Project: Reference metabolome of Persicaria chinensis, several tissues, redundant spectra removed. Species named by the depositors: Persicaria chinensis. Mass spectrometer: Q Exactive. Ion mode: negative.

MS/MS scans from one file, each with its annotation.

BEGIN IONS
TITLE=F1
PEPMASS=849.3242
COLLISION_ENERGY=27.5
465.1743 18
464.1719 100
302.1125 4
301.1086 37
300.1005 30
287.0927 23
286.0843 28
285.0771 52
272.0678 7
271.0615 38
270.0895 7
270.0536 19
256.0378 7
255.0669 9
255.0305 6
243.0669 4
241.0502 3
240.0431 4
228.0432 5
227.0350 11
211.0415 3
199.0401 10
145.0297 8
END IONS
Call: Unknown.

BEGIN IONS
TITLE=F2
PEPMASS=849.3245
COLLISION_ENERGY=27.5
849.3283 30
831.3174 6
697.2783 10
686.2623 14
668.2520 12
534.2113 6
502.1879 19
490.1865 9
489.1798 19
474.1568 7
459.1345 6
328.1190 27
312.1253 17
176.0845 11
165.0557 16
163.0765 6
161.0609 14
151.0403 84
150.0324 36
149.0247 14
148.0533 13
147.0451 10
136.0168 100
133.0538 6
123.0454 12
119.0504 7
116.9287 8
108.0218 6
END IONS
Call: Unassigned.

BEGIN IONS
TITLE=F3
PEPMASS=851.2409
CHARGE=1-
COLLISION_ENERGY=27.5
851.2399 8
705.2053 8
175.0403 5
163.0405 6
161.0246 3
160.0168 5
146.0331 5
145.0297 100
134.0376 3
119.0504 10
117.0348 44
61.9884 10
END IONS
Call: The ion is C42H43O19-. (p = 0.99).
Peak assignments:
  851.2399 = C42H43O19- precursor
  705.2053 = C33H37O17- (loss of C9H6O2)
  175.0403 = C10H7O3-
  163.0405 = C9H7O3-
  145.0297 = C9H5O2-
  119.0504 = C8H7O-
  117.0348 = C8H5O-

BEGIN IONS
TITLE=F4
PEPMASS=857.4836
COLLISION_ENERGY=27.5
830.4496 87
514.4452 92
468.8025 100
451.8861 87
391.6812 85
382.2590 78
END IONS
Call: No confident match or formula.

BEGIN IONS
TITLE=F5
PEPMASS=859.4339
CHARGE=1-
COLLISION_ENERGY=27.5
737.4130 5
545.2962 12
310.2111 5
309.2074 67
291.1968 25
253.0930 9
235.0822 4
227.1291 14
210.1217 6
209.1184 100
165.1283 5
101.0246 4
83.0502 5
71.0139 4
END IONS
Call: The ion is C42H67O18-. (p = 0.90).
Peak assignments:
  737.4130 = C39H61O13- (loss of C3H6O5)
  545.2962 = C27H45O11-
  309.2074 = C18H29O4-
  291.1968 = C18H27O3-
  253.0930 = C9H17O8-
  235.0822 = C9H15O7-
  227.1291 = C12H19O4-
  209.1184 = C12H17O3-
  165.1283 = C11H17O-
  83.0502 = C5H7O-
  71.0139 = C3H3O2-

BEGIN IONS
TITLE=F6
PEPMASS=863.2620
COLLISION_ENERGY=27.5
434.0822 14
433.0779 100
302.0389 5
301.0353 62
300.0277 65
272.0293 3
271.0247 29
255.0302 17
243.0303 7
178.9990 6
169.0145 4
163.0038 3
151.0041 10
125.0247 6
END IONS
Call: Unknown.

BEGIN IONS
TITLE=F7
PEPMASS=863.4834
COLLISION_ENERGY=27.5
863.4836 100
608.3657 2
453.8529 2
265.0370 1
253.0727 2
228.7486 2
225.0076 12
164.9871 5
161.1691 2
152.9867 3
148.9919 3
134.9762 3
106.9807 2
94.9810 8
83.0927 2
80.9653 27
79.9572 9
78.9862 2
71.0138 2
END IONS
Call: No annotation.

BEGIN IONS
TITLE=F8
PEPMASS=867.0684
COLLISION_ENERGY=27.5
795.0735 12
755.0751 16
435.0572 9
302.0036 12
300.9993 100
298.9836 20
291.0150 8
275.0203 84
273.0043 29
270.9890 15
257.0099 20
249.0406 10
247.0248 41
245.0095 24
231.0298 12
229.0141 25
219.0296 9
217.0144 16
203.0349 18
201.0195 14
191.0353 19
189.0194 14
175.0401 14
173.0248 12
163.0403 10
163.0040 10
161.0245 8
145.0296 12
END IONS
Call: Unassigned.

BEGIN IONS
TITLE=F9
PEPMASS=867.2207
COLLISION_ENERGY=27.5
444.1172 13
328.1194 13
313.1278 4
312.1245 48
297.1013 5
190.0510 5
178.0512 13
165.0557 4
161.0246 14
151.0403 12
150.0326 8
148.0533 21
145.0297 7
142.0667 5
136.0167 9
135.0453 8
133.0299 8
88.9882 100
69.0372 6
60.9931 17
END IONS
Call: Unassigned.

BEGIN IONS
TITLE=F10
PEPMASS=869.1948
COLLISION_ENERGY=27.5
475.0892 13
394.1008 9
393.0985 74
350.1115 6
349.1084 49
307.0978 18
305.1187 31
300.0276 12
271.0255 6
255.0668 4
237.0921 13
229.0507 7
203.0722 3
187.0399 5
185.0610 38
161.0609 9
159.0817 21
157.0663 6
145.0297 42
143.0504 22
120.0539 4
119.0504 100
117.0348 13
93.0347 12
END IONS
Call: Not annotated.

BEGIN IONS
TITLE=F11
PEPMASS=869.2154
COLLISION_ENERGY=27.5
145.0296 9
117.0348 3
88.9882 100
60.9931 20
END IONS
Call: Unassigned.

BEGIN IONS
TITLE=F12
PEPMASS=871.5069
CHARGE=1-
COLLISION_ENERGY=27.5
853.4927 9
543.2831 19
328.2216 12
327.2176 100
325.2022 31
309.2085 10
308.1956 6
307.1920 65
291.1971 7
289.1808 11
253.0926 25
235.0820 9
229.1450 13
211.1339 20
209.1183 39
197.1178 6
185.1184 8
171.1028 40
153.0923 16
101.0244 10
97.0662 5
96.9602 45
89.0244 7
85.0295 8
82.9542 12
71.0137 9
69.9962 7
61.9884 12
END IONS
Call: The ion is C45H75O16-. (p = 0.93).
Peak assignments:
  543.2831 = C27H43O11-
  327.2176 = C18H31O5-
  325.2022 = C18H29O5-
  309.2085 = C18H29O4-
  307.1920 = C18H27O4-
  291.1971 = C18H27O3-
  289.1808 = C18H25O3-
  253.0926 = C9H17O8-
  235.0820 = C9H15O7-
  229.1450 = C12H21O4-
  211.1339 = C12H19O3-
  209.1183 = C12H17O3-
  197.1178 = C11H17O3-
  185.1184 = C10H17O3-
  171.1028 = C9H15O3-
  153.0923 = C9H13O2-
  101.0244 = C4H5O3-
  97.0662 = C6H9O-
  89.0244 = C3H5O3-
  85.0295 = C4H5O2-
  71.0137 = C3H3O2-

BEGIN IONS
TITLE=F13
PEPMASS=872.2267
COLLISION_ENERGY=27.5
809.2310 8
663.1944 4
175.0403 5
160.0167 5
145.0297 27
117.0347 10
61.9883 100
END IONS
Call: Unassigned.

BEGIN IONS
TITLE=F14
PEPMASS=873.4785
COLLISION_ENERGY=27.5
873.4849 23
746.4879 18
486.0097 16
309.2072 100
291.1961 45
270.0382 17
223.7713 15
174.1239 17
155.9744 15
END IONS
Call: No annotation.

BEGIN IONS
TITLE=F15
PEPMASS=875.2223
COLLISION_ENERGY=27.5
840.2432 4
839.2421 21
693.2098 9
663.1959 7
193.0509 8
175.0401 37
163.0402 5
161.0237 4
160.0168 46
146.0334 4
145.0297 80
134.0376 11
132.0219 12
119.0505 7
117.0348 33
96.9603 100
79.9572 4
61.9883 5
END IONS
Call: Unknown.

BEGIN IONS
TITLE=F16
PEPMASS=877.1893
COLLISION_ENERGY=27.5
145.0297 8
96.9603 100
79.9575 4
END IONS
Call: Unknown.

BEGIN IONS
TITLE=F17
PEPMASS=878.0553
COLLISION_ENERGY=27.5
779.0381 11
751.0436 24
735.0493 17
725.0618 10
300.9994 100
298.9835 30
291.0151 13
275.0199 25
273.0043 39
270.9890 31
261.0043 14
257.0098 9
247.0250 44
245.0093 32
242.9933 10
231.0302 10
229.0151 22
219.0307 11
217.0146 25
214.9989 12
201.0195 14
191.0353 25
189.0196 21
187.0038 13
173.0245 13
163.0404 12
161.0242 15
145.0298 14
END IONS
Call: No confident match or formula.

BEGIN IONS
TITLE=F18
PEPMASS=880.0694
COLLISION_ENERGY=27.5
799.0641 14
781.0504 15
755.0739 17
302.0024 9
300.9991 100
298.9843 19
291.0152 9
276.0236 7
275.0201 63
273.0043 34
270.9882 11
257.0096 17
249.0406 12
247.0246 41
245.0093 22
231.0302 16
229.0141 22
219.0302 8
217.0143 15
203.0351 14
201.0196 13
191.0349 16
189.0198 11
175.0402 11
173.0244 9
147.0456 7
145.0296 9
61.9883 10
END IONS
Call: Unknown.

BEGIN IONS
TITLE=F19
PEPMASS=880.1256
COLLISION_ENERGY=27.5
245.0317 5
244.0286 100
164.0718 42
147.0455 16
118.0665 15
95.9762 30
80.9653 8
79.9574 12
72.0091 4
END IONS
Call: No annotation.

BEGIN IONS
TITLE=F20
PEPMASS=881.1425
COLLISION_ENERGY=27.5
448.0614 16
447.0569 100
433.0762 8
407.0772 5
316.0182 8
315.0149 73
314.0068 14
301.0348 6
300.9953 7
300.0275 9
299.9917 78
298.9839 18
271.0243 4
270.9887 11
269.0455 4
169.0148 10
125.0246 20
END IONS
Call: Not annotated.

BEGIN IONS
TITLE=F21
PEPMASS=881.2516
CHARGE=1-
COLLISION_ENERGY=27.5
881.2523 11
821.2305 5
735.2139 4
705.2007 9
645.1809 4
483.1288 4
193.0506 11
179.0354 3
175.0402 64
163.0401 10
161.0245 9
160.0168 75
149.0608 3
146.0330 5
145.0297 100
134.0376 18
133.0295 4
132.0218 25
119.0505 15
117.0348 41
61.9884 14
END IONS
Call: The ion is C43H45O20-. (p = 1.00).
Peak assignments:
  881.2523 = C43H45O20- precursor
  821.2305 = C41H41O18- (loss of C2H4O2)
  705.2007 = C40H33O12- (loss of C3H12O8)
  193.0506 = C10H9O4-
  175.0402 = C10H7O3-
  163.0401 = C9H7O3-
  161.0245 = C9H5O3-
  145.0297 = C9H5O2-
  134.0376 = C8H6O2-•
  133.0295 = C8H5O2-
  119.0505 = C8H7O-
  117.0348 = C8H5O-

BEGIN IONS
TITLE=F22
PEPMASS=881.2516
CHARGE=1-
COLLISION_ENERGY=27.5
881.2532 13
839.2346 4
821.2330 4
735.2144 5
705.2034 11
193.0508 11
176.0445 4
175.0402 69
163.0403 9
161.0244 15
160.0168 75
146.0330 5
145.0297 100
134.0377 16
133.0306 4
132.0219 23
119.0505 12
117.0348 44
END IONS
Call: C43H45O20-; most likely C43H46O20 as [M-H]-. No structure assigned. (p = 1.00).
Peak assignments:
  881.2532 = C43H45O20- precursor
  735.2144 = C34H39O18- (loss of C9H6O2)
  705.2034 = C33H37O17- (loss of C10H8O3)
  193.0508 = C10H9O4-
  175.0402 = C10H7O3-
  163.0403 = C9H7O3-
  161.0244 = C9H5O3-
  145.0297 = C9H5O2-
  134.0377 = C8H6O2-•
  119.0505 = C8H7O-
  117.0348 = C8H5O-
